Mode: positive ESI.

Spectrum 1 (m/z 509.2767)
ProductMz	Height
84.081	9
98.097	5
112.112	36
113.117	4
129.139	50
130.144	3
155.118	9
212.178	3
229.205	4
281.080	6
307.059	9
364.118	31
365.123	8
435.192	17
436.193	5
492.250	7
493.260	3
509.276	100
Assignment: C28H37N4O5+; most likely C28H36N4O5 as [M+H]+. No structure assigned. Confidence 0.96. Retention time: 1.8 min.
Fragment ions: 84.081 C5H10N+; 98.097 C6H12N+; 112.112 C7H14N+; 129.139 C7H17N2+; 155.118 C8H15N2O+; 281.080 C17H13O4+; 364.118 C21H18NO5+; 435.192 C25H27N2O5+; 492.250 C28H34N3O5+; 509.276 C28H37N4O5+ precursor

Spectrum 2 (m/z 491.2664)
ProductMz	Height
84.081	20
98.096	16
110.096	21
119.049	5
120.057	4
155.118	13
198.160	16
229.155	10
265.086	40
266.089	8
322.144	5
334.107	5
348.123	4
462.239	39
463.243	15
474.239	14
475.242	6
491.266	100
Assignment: C28H35N4O4+; most likely C28H34N4O4 as [M+H]+. No structure assigned. Confidence 0.93. Retention time: 1.9 min.
Fragment ions: 84.081 C5H10N+; 98.096 C6H12N+; 110.096 C7H12N+; 119.049 C8H7O+; 120.057 C8H8O+•; 155.118 C8H15N2O+; 198.160 C10H20N3O+; 229.155 C11H21N2O3+; 265.086 C17H13O3+; 322.144 C20H20NO3+; 334.107 C20H16NO4+; 348.123 C21H18NO4+; 462.239 C27H32N3O4+; 474.239 C28H32N3O4+; 491.266 C28H35N4O4+ precursor

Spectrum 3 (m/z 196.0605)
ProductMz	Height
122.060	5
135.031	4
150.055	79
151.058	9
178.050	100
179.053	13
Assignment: Ion formula C9H10NO4+; adduct and structure open. Confidence 1.00. Retention time: 1.9 min.
Fragment ions: 122.060 C7H8NO+; 150.055 C8H8NO2+; 178.050 C9H8NO3+

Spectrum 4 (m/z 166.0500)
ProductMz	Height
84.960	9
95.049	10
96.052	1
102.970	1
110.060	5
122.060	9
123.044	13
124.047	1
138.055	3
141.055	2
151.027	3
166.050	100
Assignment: Ion formula C8H8NO3+; adduct and structure open. Likely class: Benzoxazoles. Possibly formed in the source. Confidence 1.00. Retention time: 2.0 min.
Fragment ions: 95.049 C6H7O+; 110.060 C6H8NO+; 122.060 C7H8NO+; 123.044 C7H7O2+; 138.055 C7H8NO2+; 151.027 C7H5NO3+•; 166.050 C8H8NO3+ precursor

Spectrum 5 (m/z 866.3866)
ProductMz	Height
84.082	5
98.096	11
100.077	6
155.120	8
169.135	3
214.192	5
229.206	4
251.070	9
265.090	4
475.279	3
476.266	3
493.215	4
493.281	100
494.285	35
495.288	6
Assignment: No annotation. Retention time: 2.0 min.

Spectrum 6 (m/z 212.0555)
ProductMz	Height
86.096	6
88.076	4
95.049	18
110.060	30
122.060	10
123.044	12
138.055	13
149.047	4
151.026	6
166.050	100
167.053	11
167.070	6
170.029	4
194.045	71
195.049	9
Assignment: Ion formula C9H10NO5+; adduct and structure open. Likely class: Benzoxazines. Confidence 1.00. Retention time: 2.1 min.
Fragment ions: 95.049 C6H7O+; 110.060 C6H8NO+; 122.060 C7H8NO+; 123.044 C7H7O2+; 138.055 C7H8NO2+; 166.050 C8H8NO3+; 194.045 C9H8NO4+

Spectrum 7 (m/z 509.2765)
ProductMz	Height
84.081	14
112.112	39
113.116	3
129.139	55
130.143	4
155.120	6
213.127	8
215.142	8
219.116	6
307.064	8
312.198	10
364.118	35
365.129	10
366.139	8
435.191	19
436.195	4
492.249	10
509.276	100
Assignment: C28H37N4O5+; most likely C28H36N4O5 as [M+H]+. No structure assigned. Confidence 0.94. Retention time: 2.1 min.
Fragment ions: 84.081 C5H10N+; 112.112 C7H14N+; 129.139 C7H17N2+; 213.127 C15H17O+; 215.142 C15H19O+; 219.116 C17H15+; 312.198 C20H26NO2+; 364.118 C21H18NO5+; 435.191 C25H27N2O5+; 492.249 C28H34N3O5+; 509.276 C28H37N4O5+ precursor

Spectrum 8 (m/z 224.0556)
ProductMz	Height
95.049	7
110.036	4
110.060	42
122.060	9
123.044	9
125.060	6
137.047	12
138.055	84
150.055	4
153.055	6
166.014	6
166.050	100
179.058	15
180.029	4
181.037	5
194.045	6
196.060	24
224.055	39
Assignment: Ion formula C10H10NO5+; adduct and structure open. Possibly formed in the source. Confidence 0.99. Retention time: 2.1 min.
Fragment ions: 95.049 C6H7O+; 110.060 C6H8NO+; 122.060 C7H8NO+; 123.044 C7H7O2+; 125.060 C7H9O2+; 137.047 C7H7NO2+•; 138.055 C7H8NO2+; 153.055 C8H9O3+; 166.014 C7H4NO4+; 166.050 C8H8NO3+; 179.058 C9H9NO3+•; 180.029 C8H6NO4+; 194.045 C9H8NO4+; 196.060 C9H10NO4+; 224.055 C10H10NO5+ precursor

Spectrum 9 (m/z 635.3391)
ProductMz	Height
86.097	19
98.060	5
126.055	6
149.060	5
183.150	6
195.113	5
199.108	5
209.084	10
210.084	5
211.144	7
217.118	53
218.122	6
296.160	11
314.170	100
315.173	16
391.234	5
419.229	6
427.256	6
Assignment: C30H47N6O9+; most likely C30H46N6O9 as [M+H]+. No structure assigned. Confidence 0.91. Retention time: 2.3 min.
Possible structures for C30H46N6O9 [M+H]+ (probability): CC(C)CC(NC(=O)C1CCCN1C(=O)C1CCC(=O)N1)C(=O)N1CCCC1C(=O)N1CCCC1C(=O)NC(C(=O)O)C(C)O (in silico), p=13%; CCC(C)C(NC(=O)C1CCCN1C(=O)C1CCC(=O)N1)C(=O)N1CCCC1C(=O)N1CCCC1C(=O)NC(C(=O)O)C(C)O (in silico), p=3%; something else, p=84%
Fragment ions: 86.097 C5H12N+; 98.060 C5H8NO+; 126.055 C6H8NO2+; 149.060 C9H9O2+; 183.150 C10H19N2O+; 195.113 C10H15N2O2+; 199.108 C9H15N2O3+; 211.144 C11H19N2O2+; 217.118 C9H17N2O4+; 296.160 C14H22N3O4+; 314.170 C14H24N3O5+; 427.256 C20H35N4O6+

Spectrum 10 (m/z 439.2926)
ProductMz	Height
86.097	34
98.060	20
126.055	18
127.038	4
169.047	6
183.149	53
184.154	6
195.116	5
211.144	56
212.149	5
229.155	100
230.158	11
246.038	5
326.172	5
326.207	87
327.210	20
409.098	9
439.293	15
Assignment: C22H39N4O5+; most likely C22H38N4O5 as [M+H]+. No structure assigned. Likely class: Polypeptides. Confidence 0.97. Retention time: 2.4 min.
Possible structures for C22H38N4O5 [M+H]+ (probability): CC(C)CC(N)C(=O)N1CCCC1C(=O)N1CCCC1C(=O)NC(CC(C)C)C(=O)O, p=9%; CCC(C)C(N)C(=O)N1CCCC1C(=O)N1CCCC1C(=O)NC(CC(C)C)C(=O)O (in silico), p=7%; CCC(C)C(NC(=O)C1CCCN1C(=O)C1CCCN1C(=O)C(N)CC(C)C)C(=O)O (in silico), p=4%; CCC(C)C(N)C(=O)N1CCCC1C(=O)N1CCCC1C(=O)NC(C(=O)O)C(C)CC (in silico), p=4%; something else, p=76%
Fragment ions: 86.097 C5H12N+; 98.060 C5H8NO+; 126.055 C6H8NO2+; 183.149 C10H19N2O+; 211.144 C11H19N2O2+; 229.155 C11H21N2O3+; 326.172 C15H24N3O5+; 326.207 C16H28N3O4+; 439.293 C22H39N4O5+ precursor

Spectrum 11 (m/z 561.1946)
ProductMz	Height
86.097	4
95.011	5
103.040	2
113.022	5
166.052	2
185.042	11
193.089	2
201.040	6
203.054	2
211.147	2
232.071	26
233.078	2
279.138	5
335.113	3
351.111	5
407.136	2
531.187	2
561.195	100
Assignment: Unassigned. Retention time: 2.4 min.

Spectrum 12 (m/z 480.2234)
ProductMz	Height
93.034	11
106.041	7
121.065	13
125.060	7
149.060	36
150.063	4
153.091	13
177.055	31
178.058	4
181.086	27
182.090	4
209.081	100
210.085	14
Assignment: C24H34NO9+; most likely C24H30O9 as [M+NH4]+. No structure assigned. Confidence 0.96. Retention time: 2.5 min.
Fragment ions: 93.034 C6H5O+; 121.065 C8H9O+; 125.060 C7H9O2+; 149.060 C9H9O2+; 153.091 C9H13O2+; 177.055 C10H9O3+; 181.086 C10H13O3+; 209.081 C11H13O4+

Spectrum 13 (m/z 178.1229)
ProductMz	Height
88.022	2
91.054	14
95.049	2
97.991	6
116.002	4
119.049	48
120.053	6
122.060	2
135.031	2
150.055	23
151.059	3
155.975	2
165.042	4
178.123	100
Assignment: Ion formula C11H16NO+; adduct and structure open. Confidence 0.96. Retention time: 2.5 min.
Fragment ions: 91.054 C7H7+; 119.049 C8H7O+; 122.060 C7H8NO+; 178.123 C11H16NO+ precursor

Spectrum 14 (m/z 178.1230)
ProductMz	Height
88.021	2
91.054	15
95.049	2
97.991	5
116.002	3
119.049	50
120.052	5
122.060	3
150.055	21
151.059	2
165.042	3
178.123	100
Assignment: Ion formula C11H16NO+; adduct and structure open. Confidence 0.96. Retention time: 2.6 min.
Fragment ions: 91.054 C7H7+; 119.049 C8H7O+; 122.060 C7H8NO+; 178.123 C11H16NO+ precursor

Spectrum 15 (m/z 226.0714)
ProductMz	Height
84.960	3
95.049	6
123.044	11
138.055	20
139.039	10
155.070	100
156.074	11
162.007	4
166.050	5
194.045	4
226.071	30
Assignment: C10H12NO5+; most likely C10H11NO5 as [M+H]+. No structure assigned. Confidence 0.72. Retention time: 2.6 min.
Fragment ions: 95.049 C6H7O+; 123.044 C7H7O2+; 138.055 C7H8NO2+; 139.039 C7H7O3+; 155.070 C8H11O3+; 166.050 C8H8NO3+; 226.071 C10H12NO5+ precursor

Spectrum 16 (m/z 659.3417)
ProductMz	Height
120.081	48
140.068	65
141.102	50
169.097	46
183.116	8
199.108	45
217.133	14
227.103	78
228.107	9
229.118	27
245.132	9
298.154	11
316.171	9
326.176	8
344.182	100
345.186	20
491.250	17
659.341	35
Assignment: C32H47N6O9+; most likely C32H46N6O9 as [M+H]+. No structure assigned. Likely class: Carboxylic acids and derivatives. Confidence 0.98. Retention time: 2.6 min.
Possible structures for C32H46N6O9 [M+H]+ (probability): CC(N)C(=O)N1CCCC1C(=O)NC(Cc1ccccc1)C(=O)N1CCCC1C(=O)NC(CCC(=O)O)C(=O)NC(C(=O)O)C(C)C (in silico), p=23%; something else, p=77%
Fragment ions: 120.081 C8H10N+; 141.102 C7H13N2O+; 169.097 C8H13N2O2+; 199.108 C9H15N2O3+; 217.133 C13H17N2O+; 227.103 C10H15N2O4+; 229.118 C10H17N2O4+; 245.132 C19H17+; 326.176 C20H24NO3+; 344.182 C15H26N3O6+; 491.250 C24H35N4O7+; 659.341 C32H47N6O9+ precursor

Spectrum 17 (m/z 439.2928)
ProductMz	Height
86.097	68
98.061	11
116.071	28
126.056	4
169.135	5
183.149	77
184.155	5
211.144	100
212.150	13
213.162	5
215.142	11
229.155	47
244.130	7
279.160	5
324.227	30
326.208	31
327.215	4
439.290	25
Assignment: C22H39N4O5+; most likely C22H38N4O5 as [M+H]+. No structure assigned. Confidence 0.98. Retention time: 2.6 min.
Possible structures for C22H38N4O5 [M+H]+ (probability): CC(C)CC(N)C(=O)N1CCCC1C(=O)NC(CC(C)C)C(=O)N1CCCC1C(=O)O (in silico), p=7%; CCC(C)C(N)C(=O)N1CCCC1C(=O)NC(CC(C)C)C(=O)N1CCCC1C(=O)O (in silico), p=4%; CCC(C)C(NC(=O)C1CCCN1C(=O)C(N)CC(C)C)C(=O)N1CCCC1C(=O)O (in silico), p=3%; something else, p=86%
Fragment ions: 86.097 C5H12N+; 98.061 C5H8NO+; 116.071 C5H10NO2+; 126.056 C6H8NO2+; 183.149 C10H19N2O+; 211.144 C11H19N2O2+; 215.142 C15H19O+; 229.155 C11H21N2O3+; 244.130 C10H18N3O4+; 279.160 C16H23O4+; 324.227 C17H30N3O3+; 326.208 C16H28N3O4+; 439.290 C22H39N4O5+ precursor

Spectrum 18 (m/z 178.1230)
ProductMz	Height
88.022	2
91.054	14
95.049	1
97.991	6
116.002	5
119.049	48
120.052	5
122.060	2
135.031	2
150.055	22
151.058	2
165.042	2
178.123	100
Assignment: Ion formula C11H16NO+; adduct and structure open. Confidence 0.96. Retention time: 2.7 min.
Fragment ions: 91.054 C7H7+; 119.049 C8H7O+; 122.060 C7H8NO+; 178.123 C11H16NO+ precursor

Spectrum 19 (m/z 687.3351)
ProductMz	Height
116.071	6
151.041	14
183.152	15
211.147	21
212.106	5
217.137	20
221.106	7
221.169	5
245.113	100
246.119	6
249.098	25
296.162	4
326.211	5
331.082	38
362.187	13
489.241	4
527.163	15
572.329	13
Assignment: No annotation. Retention time: 2.8 min.

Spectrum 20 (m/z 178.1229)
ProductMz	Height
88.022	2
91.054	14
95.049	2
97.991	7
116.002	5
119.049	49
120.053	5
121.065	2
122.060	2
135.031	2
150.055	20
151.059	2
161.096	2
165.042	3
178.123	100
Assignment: Ion formula C11H16NO+; adduct and structure open. Confidence 0.96. Retention time: 2.8 min.
Fragment ions: 91.054 C7H7+; 119.049 C8H7O+; 122.060 C7H8NO+; 178.123 C11H16NO+ precursor

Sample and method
Organism: Zea mays
Acquired on: Q-Exactive
Preparation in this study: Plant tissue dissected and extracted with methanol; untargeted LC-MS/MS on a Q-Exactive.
This injection: extract: methanol; treatment: untreated control; material: corn plant tissue
Project: Corn-Bacillus Interaction V
